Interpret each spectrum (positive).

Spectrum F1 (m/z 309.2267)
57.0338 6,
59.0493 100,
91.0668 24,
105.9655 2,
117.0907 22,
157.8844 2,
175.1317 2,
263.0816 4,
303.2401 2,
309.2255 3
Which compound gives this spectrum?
C15H33O6+; most likely C15H32O6 as [M+H]+. No structure assigned. Class: Organooxygen compounds. Estimated probability 0.97. Eluted at 5.0 min.
Candidates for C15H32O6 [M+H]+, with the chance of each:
  PPG (5), CC(O)COC(C)COC(C)COC(C)COC(C)CO (0.28)
  CC(O)COCC(C)OC(C)COCC(C)OC(C)CO (0.08)
  CC(O)COC(C)COCC(C)OCC(C)OCC(C)O (0.04)
  OCCCOCCCOCCCOCCCOCCCO (0.03)
  something else (0.57)

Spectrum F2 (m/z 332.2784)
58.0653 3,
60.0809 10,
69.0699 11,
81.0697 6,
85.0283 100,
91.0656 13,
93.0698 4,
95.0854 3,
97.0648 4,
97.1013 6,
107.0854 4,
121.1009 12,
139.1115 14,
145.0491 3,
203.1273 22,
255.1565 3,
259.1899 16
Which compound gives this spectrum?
Dibutyl sebacate, CCCCOC(=O)CCCCCCCCC(=O)OCCCC or a close isomer (C18H34O4, [M+NH4]+). Class: Fatty Acyls. Estimated probability 0.92. Eluted at 5.1 min.
Candidates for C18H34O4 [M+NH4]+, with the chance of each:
  Dibutyl sebacate, CCCCOC(=O)CCCCCCCCC(=O)OCCCC (0.32)
  1-O-butyl 10-O-(2-methylpropyl) decanedioate, CCCCOC(=O)CCCCCCCCC(=O)OCC(C)C (0.08)
  10-octoxy-10-oxodecanoic acid, CCCCCCCCOC(=O)CCCCCCCCC(=O)O (0.06)
  something else (0.54)

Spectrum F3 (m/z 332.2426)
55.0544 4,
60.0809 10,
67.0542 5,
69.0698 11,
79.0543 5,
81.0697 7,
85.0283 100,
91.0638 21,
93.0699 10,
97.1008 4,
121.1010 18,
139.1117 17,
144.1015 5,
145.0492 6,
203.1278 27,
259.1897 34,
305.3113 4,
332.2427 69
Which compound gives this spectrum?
Assigned ions: 259.1897 C14H27O4+, 203.1278 C10H19O4+, 121.1010 C9H13+, 85.0283 C4H5O2+. Level 3: CAR 10:0;O | C17H33NO5 | [M+H]+. Eluted at 5.1 min.

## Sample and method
Species: Mus musculus
Instrument: Q Exactive
Preparation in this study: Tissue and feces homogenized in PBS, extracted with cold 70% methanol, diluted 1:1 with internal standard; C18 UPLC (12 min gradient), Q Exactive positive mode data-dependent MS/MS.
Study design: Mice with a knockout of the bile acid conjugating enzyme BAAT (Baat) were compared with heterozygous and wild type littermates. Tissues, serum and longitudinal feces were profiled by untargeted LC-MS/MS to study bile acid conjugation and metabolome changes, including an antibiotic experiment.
Genotype: wild type
Material: jejunum
Extract: 70% methanol
Study: BAAT knockout mouse metabolome
Repository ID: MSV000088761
